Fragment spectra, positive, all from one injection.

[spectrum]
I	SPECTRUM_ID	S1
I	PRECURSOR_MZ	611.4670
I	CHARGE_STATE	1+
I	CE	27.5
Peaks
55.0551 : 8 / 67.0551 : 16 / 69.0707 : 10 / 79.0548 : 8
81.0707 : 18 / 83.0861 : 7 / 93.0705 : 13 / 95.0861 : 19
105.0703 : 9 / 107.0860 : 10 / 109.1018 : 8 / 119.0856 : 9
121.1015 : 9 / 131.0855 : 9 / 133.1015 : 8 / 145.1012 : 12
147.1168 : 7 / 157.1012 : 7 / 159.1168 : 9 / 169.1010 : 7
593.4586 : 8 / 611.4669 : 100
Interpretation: Main product ions: 145.1012 C11H13+, 95.0861 C7H11+, 93.0705 C7H9+, 81.0707 C6H9+, 69.0707 C5H9+, 67.0551 C5H7+. Ion formula C39H63O5+; adduct and structure open. Confidence 0.99.

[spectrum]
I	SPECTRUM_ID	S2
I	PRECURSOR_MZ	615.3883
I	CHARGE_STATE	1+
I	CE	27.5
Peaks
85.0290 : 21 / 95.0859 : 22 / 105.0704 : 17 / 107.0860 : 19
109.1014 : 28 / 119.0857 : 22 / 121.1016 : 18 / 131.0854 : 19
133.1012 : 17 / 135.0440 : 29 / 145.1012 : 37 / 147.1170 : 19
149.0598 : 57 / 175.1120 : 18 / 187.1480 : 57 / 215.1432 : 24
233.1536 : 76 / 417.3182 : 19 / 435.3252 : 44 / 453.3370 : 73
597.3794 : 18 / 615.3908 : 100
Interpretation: Assigned ions: 453.3370 C30H45O3+, 233.1536 C15H21O2+. Ion formula probably C36H55O8+. Confidence 0.89.

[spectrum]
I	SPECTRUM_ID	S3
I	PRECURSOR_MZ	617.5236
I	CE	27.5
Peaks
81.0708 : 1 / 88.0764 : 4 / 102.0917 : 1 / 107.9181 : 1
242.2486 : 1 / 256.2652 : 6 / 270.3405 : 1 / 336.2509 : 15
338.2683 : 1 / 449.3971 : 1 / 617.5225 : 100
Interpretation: No confident match or formula.

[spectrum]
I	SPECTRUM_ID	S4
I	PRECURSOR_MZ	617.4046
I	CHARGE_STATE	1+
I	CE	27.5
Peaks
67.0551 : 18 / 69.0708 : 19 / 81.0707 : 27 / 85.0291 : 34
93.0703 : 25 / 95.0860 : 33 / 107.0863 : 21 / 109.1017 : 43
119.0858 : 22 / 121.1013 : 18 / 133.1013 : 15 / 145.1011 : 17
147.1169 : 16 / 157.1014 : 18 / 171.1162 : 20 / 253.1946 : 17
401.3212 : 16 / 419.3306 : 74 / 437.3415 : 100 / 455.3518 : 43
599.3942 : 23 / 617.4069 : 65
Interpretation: Ion formula C36H57O8+; adduct and structure open. Confidence 1.00.

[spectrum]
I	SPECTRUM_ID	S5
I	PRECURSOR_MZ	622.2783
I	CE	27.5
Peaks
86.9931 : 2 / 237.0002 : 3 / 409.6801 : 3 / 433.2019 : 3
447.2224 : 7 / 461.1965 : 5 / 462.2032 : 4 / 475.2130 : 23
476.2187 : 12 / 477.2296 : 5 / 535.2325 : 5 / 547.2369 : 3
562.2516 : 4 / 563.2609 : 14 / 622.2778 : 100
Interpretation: Unassigned.

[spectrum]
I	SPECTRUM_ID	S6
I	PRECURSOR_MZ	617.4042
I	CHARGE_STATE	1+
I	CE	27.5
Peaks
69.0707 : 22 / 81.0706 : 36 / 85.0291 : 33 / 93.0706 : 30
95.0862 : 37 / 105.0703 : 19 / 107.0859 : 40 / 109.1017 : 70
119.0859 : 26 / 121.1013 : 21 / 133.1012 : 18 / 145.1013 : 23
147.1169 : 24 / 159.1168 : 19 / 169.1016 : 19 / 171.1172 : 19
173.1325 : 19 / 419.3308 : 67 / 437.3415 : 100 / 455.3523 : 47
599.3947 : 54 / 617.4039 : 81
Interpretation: Assigned ions: 437.3415 C30H45O2+, 419.3308 C30H43O+, 109.1017 C8H13+. Ion formula C36H57O8+; adduct and structure open. Confidence 1.00.

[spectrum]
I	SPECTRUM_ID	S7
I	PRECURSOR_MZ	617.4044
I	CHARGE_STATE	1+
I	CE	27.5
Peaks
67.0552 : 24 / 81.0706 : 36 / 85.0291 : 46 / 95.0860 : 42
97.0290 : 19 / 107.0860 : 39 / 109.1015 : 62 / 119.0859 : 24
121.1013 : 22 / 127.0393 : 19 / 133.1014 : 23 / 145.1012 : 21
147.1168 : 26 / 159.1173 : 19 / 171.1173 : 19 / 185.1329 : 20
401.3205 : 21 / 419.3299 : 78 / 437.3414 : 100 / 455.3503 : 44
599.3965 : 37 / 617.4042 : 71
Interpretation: Assigned ions: 437.3414 C30H45O2+, 109.1015 C8H13+, 95.0860 C7H11+, 85.0291 C4H5O2+. Ion formula C36H57O8+; adduct and structure open. Confidence 1.00.

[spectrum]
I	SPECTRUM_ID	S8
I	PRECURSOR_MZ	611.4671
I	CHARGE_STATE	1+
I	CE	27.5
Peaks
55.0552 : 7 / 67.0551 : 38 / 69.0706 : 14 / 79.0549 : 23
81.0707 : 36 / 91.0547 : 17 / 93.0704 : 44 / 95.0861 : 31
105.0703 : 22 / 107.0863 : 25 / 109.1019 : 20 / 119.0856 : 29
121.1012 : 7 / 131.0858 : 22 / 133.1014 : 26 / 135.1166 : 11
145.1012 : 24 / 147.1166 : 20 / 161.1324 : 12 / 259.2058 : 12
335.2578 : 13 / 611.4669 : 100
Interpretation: Main product ions: 93.0704 C7H9+, 81.0707 C6H9+, 67.0551 C5H7+. Ion formula C39H63O5+; adduct and structure open. Confidence 0.99.

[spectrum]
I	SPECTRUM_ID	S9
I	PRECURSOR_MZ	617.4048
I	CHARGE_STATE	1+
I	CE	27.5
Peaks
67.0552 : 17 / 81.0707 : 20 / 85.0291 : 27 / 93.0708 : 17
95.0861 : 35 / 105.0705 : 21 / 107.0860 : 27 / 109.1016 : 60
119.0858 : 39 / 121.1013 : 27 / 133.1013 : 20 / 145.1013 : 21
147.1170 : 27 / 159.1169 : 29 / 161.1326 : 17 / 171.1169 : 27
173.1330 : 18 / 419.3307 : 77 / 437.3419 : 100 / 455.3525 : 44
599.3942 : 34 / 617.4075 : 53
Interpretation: Peaks explained: 455.3525 C30H47O3+, 437.3419 C30H45O2+, 419.3307 C30H43O+, 109.1016 C8H13+. Ion formula C36H57O8+; adduct and structure open. Confidence 1.00.

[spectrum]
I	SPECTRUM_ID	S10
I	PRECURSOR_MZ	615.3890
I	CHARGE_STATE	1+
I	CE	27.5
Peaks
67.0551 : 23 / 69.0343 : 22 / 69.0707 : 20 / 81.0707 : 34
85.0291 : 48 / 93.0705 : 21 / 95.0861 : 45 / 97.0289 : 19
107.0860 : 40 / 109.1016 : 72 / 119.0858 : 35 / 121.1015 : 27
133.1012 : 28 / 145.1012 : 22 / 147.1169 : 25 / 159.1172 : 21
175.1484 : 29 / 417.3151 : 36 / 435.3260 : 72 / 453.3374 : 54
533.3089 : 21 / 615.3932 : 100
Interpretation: Peaks explained: 453.3374 C30H45O3+, 435.3260 C30H43O2+, 109.1016 C8H13+, 107.0860 C8H11+, 95.0861 C7H11+, 85.0291 C4H5O2+. Ion formula C36H55O8+; adduct and structure open. Confidence 1.00.

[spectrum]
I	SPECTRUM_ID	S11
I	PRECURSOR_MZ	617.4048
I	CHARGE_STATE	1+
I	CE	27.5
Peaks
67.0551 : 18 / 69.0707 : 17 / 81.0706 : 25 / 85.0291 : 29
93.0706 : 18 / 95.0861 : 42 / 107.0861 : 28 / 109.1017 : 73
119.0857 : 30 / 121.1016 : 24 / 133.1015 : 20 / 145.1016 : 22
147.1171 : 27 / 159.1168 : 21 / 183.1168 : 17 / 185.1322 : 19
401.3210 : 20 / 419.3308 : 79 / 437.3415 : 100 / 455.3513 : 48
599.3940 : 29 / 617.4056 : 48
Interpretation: Main product ions: 437.3415 C30H45O2+, 419.3308 C30H43O+, 109.1017 C8H13+. Ion formula C36H57O8+; adduct and structure open. Confidence 1.00.

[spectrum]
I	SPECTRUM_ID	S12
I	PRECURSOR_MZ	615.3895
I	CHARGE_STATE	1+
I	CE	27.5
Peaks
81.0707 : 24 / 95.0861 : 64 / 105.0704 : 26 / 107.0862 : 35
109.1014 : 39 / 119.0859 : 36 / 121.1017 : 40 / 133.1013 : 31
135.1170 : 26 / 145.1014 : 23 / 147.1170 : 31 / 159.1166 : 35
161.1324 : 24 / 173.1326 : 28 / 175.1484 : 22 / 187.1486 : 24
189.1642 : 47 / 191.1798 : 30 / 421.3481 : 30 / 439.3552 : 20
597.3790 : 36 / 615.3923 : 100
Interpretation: Fragments: 189.1642 C14H21+, 121.1017 C9H13+, 109.1014 C8H13+, 95.0861 C7H11+. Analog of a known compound (CC(=O)OCC1(C)C(OC(C)=O)CCC2(C)CC3CCC4=C(CC(=O)C5C4(C)CCC(OC(C)=O)C5(C)C)CC3(C)CC21); mass difference +15.9949, +O. 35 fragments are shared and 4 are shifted. That gives C36H54O8 ([M+H]+). Likely change: an extra oxygen (hydroxylated or oxidized form).

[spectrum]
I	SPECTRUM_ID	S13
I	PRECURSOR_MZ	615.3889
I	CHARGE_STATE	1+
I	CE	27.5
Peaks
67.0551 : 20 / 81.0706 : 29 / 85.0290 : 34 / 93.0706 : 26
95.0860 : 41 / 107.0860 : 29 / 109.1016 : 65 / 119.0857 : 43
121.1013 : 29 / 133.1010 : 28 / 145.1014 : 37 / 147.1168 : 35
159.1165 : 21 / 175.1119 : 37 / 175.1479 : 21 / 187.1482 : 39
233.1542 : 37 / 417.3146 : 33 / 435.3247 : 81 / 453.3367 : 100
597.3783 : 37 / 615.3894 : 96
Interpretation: Peaks explained: 453.3367 C30H45O3+, 119.0857 C9H11+, 109.1016 C8H13+. Ion formula C36H55O8+; adduct and structure open. Confidence 1.00.

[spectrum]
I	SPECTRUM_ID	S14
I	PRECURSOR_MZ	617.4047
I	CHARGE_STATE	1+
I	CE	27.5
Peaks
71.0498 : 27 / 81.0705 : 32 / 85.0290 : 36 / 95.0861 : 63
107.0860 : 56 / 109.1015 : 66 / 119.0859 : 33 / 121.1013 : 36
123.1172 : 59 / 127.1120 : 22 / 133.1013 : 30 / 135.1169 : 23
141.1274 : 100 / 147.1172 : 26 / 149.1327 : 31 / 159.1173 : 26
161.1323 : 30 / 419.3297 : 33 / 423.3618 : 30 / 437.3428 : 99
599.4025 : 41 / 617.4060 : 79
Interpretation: Main product ions: 437.3428 C30H45O2+, 141.1274 C9H17O+, 109.1015 C8H13+, 95.0861 C7H11+. Ion formula C36H57O8+; adduct and structure open. Confidence 1.00.

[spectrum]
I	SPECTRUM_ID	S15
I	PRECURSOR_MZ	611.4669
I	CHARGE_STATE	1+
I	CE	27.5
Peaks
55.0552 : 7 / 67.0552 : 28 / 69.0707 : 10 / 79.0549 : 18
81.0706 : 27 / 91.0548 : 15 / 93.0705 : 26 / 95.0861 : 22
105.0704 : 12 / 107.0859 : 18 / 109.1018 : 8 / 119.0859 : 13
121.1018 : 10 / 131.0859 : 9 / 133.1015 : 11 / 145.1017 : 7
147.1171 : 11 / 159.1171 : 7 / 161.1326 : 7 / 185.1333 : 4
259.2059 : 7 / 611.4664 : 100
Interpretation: Peaks explained: 95.0861 C7H11+, 93.0705 C7H9+, 81.0706 C6H9+, 67.0552 C5H7+. Ion formula C39H63O5+; adduct and structure open. Confidence 0.99.

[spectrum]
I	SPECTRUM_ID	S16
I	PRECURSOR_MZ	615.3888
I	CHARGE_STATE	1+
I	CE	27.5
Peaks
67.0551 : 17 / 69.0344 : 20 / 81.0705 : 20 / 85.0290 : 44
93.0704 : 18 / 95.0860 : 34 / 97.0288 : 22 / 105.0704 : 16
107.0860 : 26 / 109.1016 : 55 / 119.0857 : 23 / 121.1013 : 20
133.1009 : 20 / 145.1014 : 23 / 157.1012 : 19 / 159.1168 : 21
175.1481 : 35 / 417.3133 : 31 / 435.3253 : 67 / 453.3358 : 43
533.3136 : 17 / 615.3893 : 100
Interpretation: Ion formula C36H55O8+; adduct and structure open. Confidence 1.00.

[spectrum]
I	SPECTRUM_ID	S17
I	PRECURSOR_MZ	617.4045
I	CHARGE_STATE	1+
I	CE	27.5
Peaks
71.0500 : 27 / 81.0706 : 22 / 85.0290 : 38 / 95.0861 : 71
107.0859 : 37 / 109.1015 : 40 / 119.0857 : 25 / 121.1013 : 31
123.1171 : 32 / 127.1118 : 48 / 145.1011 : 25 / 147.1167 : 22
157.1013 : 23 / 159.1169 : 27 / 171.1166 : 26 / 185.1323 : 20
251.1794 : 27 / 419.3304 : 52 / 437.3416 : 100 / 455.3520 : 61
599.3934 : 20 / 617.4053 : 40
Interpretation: Assigned ions: 437.3416 C30H45O2+, 95.0861 C7H11+. Ion formula C36H57O8+; adduct and structure open. Confidence 1.00.

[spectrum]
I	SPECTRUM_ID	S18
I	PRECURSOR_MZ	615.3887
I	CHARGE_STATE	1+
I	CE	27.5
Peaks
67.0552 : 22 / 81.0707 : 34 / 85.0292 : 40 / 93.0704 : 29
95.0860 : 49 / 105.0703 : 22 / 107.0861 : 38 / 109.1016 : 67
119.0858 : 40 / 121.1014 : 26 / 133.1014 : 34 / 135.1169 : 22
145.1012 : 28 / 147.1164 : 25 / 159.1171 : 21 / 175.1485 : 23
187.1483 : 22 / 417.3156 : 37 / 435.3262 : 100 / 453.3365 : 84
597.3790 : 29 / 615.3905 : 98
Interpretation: Peaks explained: 453.3365 C30H45O3+, 435.3262 C30H43O2+, 109.1016 C8H13+, 95.0860 C7H11+. Ion formula C36H55O8+; adduct and structure open. Class: Steroids and steroid derivatives. Confidence 1.00.

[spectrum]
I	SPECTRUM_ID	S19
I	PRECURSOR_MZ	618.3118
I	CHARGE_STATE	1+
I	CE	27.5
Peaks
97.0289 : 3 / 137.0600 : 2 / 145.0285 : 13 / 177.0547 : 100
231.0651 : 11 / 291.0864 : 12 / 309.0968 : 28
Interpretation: Fragments: 309.0968 C15H17O7+, 291.0864 C15H15O6+, 231.0651 C13H11O4+, 177.0547 C10H9O3+, 145.0285 C9H5O2+. Likely formula C29H44O13 ([M+NH4]+, ion C29H48NO13+). Confidence 0.98.

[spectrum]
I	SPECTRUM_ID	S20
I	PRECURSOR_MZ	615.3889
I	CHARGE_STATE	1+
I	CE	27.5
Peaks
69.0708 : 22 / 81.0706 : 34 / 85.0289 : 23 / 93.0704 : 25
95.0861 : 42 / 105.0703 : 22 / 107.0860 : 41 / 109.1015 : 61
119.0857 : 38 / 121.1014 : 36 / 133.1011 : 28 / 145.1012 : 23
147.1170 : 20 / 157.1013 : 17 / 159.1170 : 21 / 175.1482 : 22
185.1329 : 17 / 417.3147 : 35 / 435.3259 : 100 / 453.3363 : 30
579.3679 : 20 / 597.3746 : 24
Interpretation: Fragment formulas: 435.3259 C30H43O2+, 121.1014 C9H13+, 119.0857 C9H11+, 109.1015 C8H13+, 107.0860 C8H11+, 95.0861 C7H11+. Ion formula C36H55O8+; adduct and structure open. Confidence 1.00.

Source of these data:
Study organism: Astragalus membranaceus
Acquired on: Q Exactive
Title: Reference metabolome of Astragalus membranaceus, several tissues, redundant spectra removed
